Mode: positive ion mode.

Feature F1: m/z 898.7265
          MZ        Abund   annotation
      86.096            8    C5H12N+
     184.073          100 C5H15NO4P+
Result: Lipid: PC 44:2 (C52H100NO8P, [M+H]+). Sum composition; the individual chains are not resolved. Elutes at 15.9 min.

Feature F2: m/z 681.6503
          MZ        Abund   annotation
     100.112           41    C6H14N+
     117.138           12   C6H17N2+
     364.356           21  C24H46NO+
     373.870            6
     381.383          100 C24H49N2O+
     505.407            6
     645.624           49
Result: Ion C42H85N2O4+, likely [M+H]+ of C42H84N2O4; structure open. Elutes at 15.9 min.
Candidates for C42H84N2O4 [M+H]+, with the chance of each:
CCCCCCC(O)CCCCCCCCCCC(=O)NCCCCCCNC(=O)CCCCCCCCCCC(O)CCCCCC: 0.30
not listed: 0.70

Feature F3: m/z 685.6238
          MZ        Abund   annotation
     105.070           60      C8H9+
     117.070            7      C9H9+
     122.096            5    C8H12N+
     131.085           11    C10H11+
     145.100            5    C11H13+
     171.149            4  C9H19N2O+
     355.298           12   C25H39O+
     367.298            5   C26H39O+
     384.326           54  C26H42NO+
     386.341          100  C26H44NO+
     392.264            4
     393.310            5 C23H41N2O3+
     401.353           20 C26H45N2O+
     403.366           14 C26H47N2O+
Result: Ion formula probably C44H81N2O3+. Elutes at 16.0 min.
Candidates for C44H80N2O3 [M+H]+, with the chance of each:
CCCCCCCCCCCCCCCCCC(=O)NCc1cccc(CNC(=O)CCCCCCCCCCC(O)CCCCCC)c1: 0.15
CCCCCCCCCCCCCCCCCC(=O)NCc1ccc(CNC(=O)CCCCCCCCCCC(O)CCCCCC)cc1 (in silico): 0.04
not listed: 0.81

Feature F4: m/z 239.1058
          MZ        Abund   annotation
      80.948            1
      81.070            1 C6H9+ (C2H10N2O4S lost)
      84.081            1 C5H10N+ (C3H9NO4S lost)
      85.086            1
      88.076            3 C4H10NO+ (C4H9NO3S lost)
      89.060            2 C4H9O2+ (C4H10N2O2S lost)
      91.997            1 CH2NO4+ (C7H17NS lost)
      95.086            1 C7H11+ (CH8N2O4S lost)
     121.101            1
     123.080            2 C8H11O+ (H8N2O3S lost)
     125.055            1 C2H9N2O4+ (C6H10S lost)
     131.118           15 C6H15N2O+ (C2H4O3S lost)
     133.085            1 C6H13O3+ (C2H6N2OS lost)
     152.037            2 C4H10NO3S+ (C4H9NO lost)
     192.056            1
     221.095            1 C8H17N2O3S+ (H2O lost)
     225.043            2
     239.106          100  precursor
Result: [M+H]+ of C8H18N2O4S: 4-(2-Hydroxyethyl)-1-piperazineethanesulfonic acid, O=S(=O)(O)CCN1CCN(CCO)CC1. Class: Diazinanes. Elutes at 16.0 min.
Candidates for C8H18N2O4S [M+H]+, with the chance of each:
4-(2-Hydroxyethyl)-1-piperazineethanesulfonic acid, O=S(=O)(O)CCN1CCN(CCO)CC1: 0.95
not listed: 0.05

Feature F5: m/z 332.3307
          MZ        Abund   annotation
      58.065            9     C3H8N+
      91.054           38      C7H7+
      91.998            6
     171.013           15
     172.014           11
     217.139            3
     224.121            3
     239.112            3
     240.114            8
     240.268           30 C16H34N+ (C7H8 lost)
     332.330          100  precursor
Result: Benzyl-dimethyl-tetradecylammonium, CCCCCCCCCCCCCC[N+](C)(C)Cc1ccccc1 or a close isomer (C23H42N, [M]+). Elutes at 16.0 min.
Candidates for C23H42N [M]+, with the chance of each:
Benzyl-dimethyl-tetradecylammonium, CCCCCCCCCCCCCC[N+](C)(C)Cc1ccccc1: 0.48
not listed: 0.52

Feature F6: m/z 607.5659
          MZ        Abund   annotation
      55.054           27      C4H7+
      57.070           64      C4H9+
      71.085           89     C5H11+
      81.094           26
      85.101           60     C6H13+
      89.123           24
      95.085           83     C7H11+
     109.101           32     C8H13+
     124.967           28
     213.890           25
     223.773           31
     245.047           27
     265.970           31
     607.563          100  precursor
Result: Ion formula probably C39H75O4+. Elutes at 16.1 min.

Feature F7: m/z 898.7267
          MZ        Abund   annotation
      86.096            9    C5H12N+
     144.162            4
     184.073          100 C5H15NO4P+
Result: PC 44:2, C52H100NO8P, [M+H]+; phosphatidylcholine by its class-specific fragments. Only the total of carbons and double bonds is known. Elutes at 16.1 min.

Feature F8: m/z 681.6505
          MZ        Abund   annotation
     100.112           47    C6H14N+
     115.097            5
     117.139           10   C6H17N2+
     144.153            6
     271.936            5
     356.108            7
     364.354           31
     381.382          100 C24H49N2O+
     645.628           45 C42H81N2O2+ (2 H2O lost)
Result: Ion C42H85N2O4+, likely [M+H]+ of C42H84N2O4; structure open. Class: Fatty Acyls. Elutes at 16.1 min.
Candidates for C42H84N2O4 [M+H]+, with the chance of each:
CCCCCCC(O)CCCCCCCCCCC(=O)NCCCCCCNC(=O)CCCCCCCCCCC(O)CCCCCC: 0.30
not listed: 0.70

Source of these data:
Source: Homo sapiens
Acquired on: Thermo Q Exactive Orbitrap
Preparation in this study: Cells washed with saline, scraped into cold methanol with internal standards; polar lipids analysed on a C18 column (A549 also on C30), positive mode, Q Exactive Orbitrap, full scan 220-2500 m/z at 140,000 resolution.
Material: lung cancer cells
Method: reversed phase C18, positive mode
Genotype: wild type
Time: 24 hours
Strain: A549
Treatment: 13C3 serine tracer
Data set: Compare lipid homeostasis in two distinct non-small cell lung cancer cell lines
